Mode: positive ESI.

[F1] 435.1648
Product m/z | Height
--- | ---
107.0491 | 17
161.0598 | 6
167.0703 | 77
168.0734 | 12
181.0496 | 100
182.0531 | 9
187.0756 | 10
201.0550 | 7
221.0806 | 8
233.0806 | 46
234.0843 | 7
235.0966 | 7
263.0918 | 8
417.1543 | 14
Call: Ion C22H27O9+, likely [M+H]+ of C22H26O9; structure open. Likely class: Furanoid lignans. Estimated probability 0.97. RT 189 s.
Fragment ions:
107.0491: C7H7O+
161.0598: C10H9O2+
167.0703: C9H11O3+
181.0496: C9H9O4+
187.0756: C12H11O2+
201.0550: C12H9O3+
221.0806: C12H13O4+
233.0806: C13H13O4+
235.0966: C13H15O4+
263.0918: C14H15O5+
417.1543: C22H25O8+ loss of H2O
Structure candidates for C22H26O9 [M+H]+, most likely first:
Ciwujiatone, COc1cc(C(=O)C2COC(c3cc(OC)c(O)c(OC)c3)C2CO)cc(OC)c1O, p=0.45
COc1cc(C2OCC3C2COC3(O)c2cc(OC)c(O)c(OC)c2)cc(OC)c1O (in silico), p=0.03
something else, p=0.52

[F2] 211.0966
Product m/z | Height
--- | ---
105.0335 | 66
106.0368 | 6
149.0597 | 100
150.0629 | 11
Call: Ion C11H15O4+, likely [M+H]+ of C11H14O4; structure open. Likely class: Benzene and substituted derivatives. Estimated probability 1.00. RT 190 s.
Fragment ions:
105.0335: C7H5O+
149.0597: C9H9O2+ loss of C2H6O2
Structure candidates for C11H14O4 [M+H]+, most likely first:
2-(2-Hydroxyethoxy)ethyl benzoate, O=C(OCCOCCO)c1ccccc1, p=0.54
something else, p=0.46

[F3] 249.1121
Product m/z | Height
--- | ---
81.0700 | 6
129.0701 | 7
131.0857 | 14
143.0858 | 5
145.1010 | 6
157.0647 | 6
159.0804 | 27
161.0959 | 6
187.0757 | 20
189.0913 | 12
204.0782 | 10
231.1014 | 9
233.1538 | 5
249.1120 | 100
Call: Ion formula C14H17O4+; adduct and structure open. Estimated probability 1.00. RT 190 s.
Fragment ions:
81.0700: C6H9+
129.0701: C10H9+
131.0857: C10H11+
143.0858: C11H11+
145.1010: C11H13+
157.0647: C11H9O+ loss of C3H8O3
159.0804: C11H11O+ loss of C3H6O3
161.0959: C11H13O+ loss of C3H4O3
187.0757: C12H11O2+ loss of C2H6O2
189.0913: C12H13O2+ loss of C2H4O2
204.0782: C12H12O3+•
231.1014: C14H15O3+ loss of H2O
249.1120: C14H17O4+ (precursor)

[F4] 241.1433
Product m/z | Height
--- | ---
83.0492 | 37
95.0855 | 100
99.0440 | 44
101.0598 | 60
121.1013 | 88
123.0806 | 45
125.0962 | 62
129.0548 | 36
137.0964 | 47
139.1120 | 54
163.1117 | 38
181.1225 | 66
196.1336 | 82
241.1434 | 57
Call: Ion formula C13H21O4+; adduct and structure open. Estimated probability 0.99. RT 193 s.
Fragment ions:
83.0492: C5H7O+
95.0855: C7H11+
99.0440: C5H7O2+
101.0598: C5H9O2+
121.1013: C9H13+
123.0806: C8H11O+
125.0962: C8H13O+
129.0548: C6H9O3+
137.0964: C9H13O+
139.1120: C9H15O+
163.1117: C11H15O+ loss of C2H6O3
181.1225: C11H17O2+ loss of C2H4O2
241.1434: C13H21O4+ (precursor)

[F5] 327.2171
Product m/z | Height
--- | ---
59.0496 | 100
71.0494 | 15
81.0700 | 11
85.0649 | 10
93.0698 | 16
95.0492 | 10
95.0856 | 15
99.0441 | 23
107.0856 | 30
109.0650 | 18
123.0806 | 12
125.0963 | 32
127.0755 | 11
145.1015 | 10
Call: Ion formula C18H31O5+; adduct and structure open. Estimated probability 0.96. RT 194 s.
Fragment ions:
59.0496: C3H7O+
71.0494: C4H7O+
81.0700: C6H9+
85.0649: C5H9O+
93.0698: C7H9+
95.0492: C6H7O+
95.0856: C7H11+
99.0441: C5H7O2+
107.0856: C8H11+
109.0650: C7H9O+
123.0806: C8H11O+
125.0963: C8H13O+
127.0755: C7H11O2+
145.1015: C11H13+

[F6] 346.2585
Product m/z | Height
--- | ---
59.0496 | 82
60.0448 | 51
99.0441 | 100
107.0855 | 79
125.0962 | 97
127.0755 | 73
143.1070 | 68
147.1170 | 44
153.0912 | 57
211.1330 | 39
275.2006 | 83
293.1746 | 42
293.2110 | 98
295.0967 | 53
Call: Ion formula C18H36NO5+; adduct and structure open. Estimated probability 0.94. RT 194 s.
Fragment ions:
59.0496: C3H7O+
99.0441: C5H7O2+
107.0855: C8H11+
125.0962: C8H13O+
127.0755: C7H11O2+
143.1070: C8H15O2+
147.1170: C11H15+
153.0912: C9H13O2+
275.2006: C18H27O2+ loss of H9NO3
293.2110: C18H29O3+ loss of 2 H2O + NH3

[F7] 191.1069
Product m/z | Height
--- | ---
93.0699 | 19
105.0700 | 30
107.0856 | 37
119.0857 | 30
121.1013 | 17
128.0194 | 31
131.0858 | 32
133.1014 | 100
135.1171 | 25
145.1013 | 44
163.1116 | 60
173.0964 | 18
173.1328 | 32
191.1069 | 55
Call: Ion formula C12H15O2+; adduct and structure open. Estimated probability 1.00. RT 194 s.
Fragment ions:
93.0699: C7H9+ loss of C5H6O2
105.0700: C8H9+ loss of C4H6O2
107.0856: C8H11+ loss of C4H4O2
119.0857: C9H11+ loss of C3H4O2
121.1013: C9H13+ loss of C3H2O2
131.0858: C10H11+ loss of C2H4O2
133.1014: C10H13+ loss of C2H2O2
135.1171: C10H15+ loss of C2O2
145.1013: C11H13+ loss of CH2O2
163.1116: C11H15O+ loss of CO
173.0964: C12H13O+ loss of H2O
191.1069: C12H15O2+ (precursor)

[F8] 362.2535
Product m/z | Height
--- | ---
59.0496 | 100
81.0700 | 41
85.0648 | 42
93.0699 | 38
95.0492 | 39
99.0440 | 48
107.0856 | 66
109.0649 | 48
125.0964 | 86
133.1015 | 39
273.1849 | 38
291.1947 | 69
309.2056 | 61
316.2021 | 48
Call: Ion C18H36NO6+, likely [M+NH4]+ of C18H32O6; structure open. Estimated probability 0.98. RT 194 s.
Fragment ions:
59.0496: C3H7O+
81.0700: C6H9+
85.0648: C5H9O+
93.0699: C7H9+
95.0492: C6H7O+
99.0440: C5H7O2+
107.0856: C8H11+
109.0649: C7H9O+
125.0964: C8H13O+
133.1015: C10H13+
273.1849: C18H25O2+ loss of H11NO4
291.1947: C18H27O3+ loss of H9NO3
309.2056: C18H29O4+ loss of 2 H2O + NH3
Structure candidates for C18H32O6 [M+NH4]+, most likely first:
delta14-10-PhytoF, CCC(O)C=CC1OC(C(O)CCCCCCCC(=O)O)CC1O, p=0.06
delta14-9-PhytoF, CCC(O)C=CC(O)C1CC(O)C(CCCCCCCC(=O)O)O1, p=0.05
FA 18:2+4O, CCC(O)C1CC(O)C(C=CC(O)CCCCCCCC(=O)O)O1, p=0.04
something else, p=0.85
